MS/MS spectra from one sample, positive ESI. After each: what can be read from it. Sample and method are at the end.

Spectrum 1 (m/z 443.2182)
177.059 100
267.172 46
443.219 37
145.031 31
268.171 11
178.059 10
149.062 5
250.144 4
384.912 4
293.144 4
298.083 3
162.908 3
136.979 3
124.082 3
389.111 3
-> Composition C24H31N2O6+; not identified further. Likely class: Cinnamic acids and derivatives. Observed at 200 s.
Assigned peaks: 443.219: precursor | 268.171: C18H22NO+ | 267.172: C14H23N2O3+ | 250.144: C14H20NO3+

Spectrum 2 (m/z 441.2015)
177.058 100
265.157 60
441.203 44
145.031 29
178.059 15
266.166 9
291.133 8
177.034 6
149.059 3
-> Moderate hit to Diferuloyl putrescine, COc1cc(C=CC(=O)NCCCCNC(=O)C=Cc2ccc(O)c(OC)c2)ccc1O; C24H28N2O6 as [M+H]+. The formula is firmer than the structure. Observed at 202 s.
Assigned peaks: 441.203: precursor | 149.059: C9H9O2+

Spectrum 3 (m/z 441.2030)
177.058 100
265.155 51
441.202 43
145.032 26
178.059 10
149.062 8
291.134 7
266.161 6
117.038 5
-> Level 2: Diferuloyl putrescine | C24H28N2O6 | [M+H]+ | c1cc(C=CC(=O)NCCCCNC(=O)C=Cc2ccc(O)c(OC)c2)cc(OC)c1O. Belongs to Benzenoids > Phenols. Observed at 209 s.
Assigned peaks: 441.202: precursor | 291.134: C15H19N2O4+ (*C(=O)NCCCCNC(=O)C=Cc1ccc(O)c(OC)c1) | 265.155: C14H21N2O3+ (*NCCCCNC(=O)C=Cc1ccc(O)c(OC)c1)

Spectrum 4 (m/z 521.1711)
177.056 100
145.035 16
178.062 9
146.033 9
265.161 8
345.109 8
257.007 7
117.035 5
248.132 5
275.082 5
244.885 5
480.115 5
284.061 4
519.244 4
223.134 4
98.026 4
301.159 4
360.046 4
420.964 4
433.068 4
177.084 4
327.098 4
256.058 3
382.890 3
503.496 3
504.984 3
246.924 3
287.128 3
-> No confident match or formula. Observed at 185 s.

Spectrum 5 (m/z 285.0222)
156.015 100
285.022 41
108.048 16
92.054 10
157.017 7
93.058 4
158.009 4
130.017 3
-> [M+H]+ of Sulfachloropyridazine (C10H9ClN4O2S); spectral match. Nc1ccc(S(=O)(=O)Nc2ccc(Cl)nn2)cc1 The spectrum does not separate it from Sulfaclozine (Nc1ccc(S(=O)(=O)Nc2cncc(Cl)n2)cc1). Class: Benzene and substituted derivatives. Observed at 152 s.
Assigned peaks: 285.022: precursor | 130.017: C4H5ClN3+

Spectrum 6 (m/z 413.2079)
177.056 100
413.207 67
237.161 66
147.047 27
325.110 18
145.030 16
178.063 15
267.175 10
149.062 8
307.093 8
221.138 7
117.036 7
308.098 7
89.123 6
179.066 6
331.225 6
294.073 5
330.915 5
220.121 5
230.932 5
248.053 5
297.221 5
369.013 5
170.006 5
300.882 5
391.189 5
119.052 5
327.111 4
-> Ion C23H29N2O5+, likely [M+H]+ of C23H28N2O5; structure open. Observed at 195 s.
Assigned peaks: 413.207: precursor | 325.110: C19H17O5+ (loss of C4H12N2) | 297.221: C21H29O+ | 267.175: C19H23O+ | 237.161: C13H21N2O2+

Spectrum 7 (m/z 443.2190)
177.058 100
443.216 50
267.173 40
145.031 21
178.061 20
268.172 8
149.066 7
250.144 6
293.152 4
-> Composition C24H31N2O6+; not identified further. Likely class: Cinnamic acids and derivatives. Observed at 198 s.
Assigned peaks: 443.216: precursor | 268.172: C18H22NO+ | 267.173: C19H23O+ | 250.144: C14H20NO3+

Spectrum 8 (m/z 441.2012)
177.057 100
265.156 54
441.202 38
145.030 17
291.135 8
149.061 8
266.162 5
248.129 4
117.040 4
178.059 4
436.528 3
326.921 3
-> Ion C24H29N2O6+, likely [M+H]+ of C24H28N2O6; structure open. Likely class: Cinnamic acids and derivatives. Observed at 203 s.
Assigned peaks: 441.202: precursor | 291.135: C15H19N2O4+ | 265.156: C14H21N2O3+ | 248.129: C14H18NO3+ | 145.030: C9H5O2+
Candidates for C24H28N2O6 [M+H]+, with the chance of each: Diferuloyl putrescine, COc1cc(C=CC(=O)NCCCCNC(=O)C=Cc2ccc(O)c(OC)c2)ccc1O, p=0.30 | COc1cc(C=CC(=O)N(CCCCN)C(=O)C=Cc2ccc(O)c(OC)c2)ccc1O, p=0.10 | COc1cc(C=CC(=O)NCCCCCNC(=O)C=Cc2ccc(O)c(O)c2)ccc1O (in silico), p=0.03 | none of these, p=0.57

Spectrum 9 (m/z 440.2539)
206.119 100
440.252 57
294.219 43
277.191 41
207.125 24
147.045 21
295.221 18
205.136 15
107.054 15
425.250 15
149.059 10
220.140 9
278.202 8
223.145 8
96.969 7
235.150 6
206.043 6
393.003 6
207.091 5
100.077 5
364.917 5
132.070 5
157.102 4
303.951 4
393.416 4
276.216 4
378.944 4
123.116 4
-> Ion C25H34N3O4+, likely [M+H]+ of C25H33N3O4; structure open. Observed at 152 s.
Assigned peaks: 440.252: precursor | 277.191: C16H25N2O2+ | 223.145: C12H19N2O2+ | 207.091: C14H11N2+ | 206.119: C12H16NO2+ | 157.102: C12H13+ | 149.059: C9H9O2+ | 147.045: C9H7O2+ | 123.116: C9H15+ | 100.077: C5H10NO+
Candidates for C25H33N3O4 [M+H]+, with the chance of each: O=C(C=Cc1ccc(O)cc1)NCCCCNCCCNC(=O)CCc1ccc(O)cc1 (in silico), p=0.16 | none of these, p=0.84

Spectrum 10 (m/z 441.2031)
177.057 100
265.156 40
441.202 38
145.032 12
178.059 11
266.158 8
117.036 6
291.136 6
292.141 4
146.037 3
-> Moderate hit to Diferuloyl putrescine, COc1cc(C=CC(=O)NCCCCNC(=O)C=Cc2ccc(O)c(OC)c2)ccc1O; C24H28N2O6 as [M+H]+. The formula is firmer than the structure. Class: Benzenoids > Phenols. Observed at 209 s.
Assigned peaks: 441.202: precursor | 291.136: C15H19N2O4+ | 265.156: C14H21N2O3+

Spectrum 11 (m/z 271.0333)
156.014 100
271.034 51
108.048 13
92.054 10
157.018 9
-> Putatively sulfamethizole (C9H10N4O2S2, [M+H]+): Cc1nnc(NS(=O)(=O)c2ccc(N)cc2)s1. Observed at 132 s.

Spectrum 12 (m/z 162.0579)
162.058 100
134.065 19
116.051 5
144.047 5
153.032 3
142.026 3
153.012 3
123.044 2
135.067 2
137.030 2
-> Ion C6H12NO2S+, likely [M+H]+ of C6H11NO2S; structure open. Observed at 91 s.
Assigned peaks: 162.058: precursor | 144.047: C6H10NOS+ (loss of H2O) | 134.065: C5H12NOS+ (loss of CO)

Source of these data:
Sample origin: Homo sapiens
MS platform: impact
Clinical group: healthy
Extract: ethanol-water (9:1)
Material: feces
Time: day 0
Method: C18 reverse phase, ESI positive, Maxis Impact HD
Project: Malawi Legume Study
Tags: Stool, metabolomics
Repository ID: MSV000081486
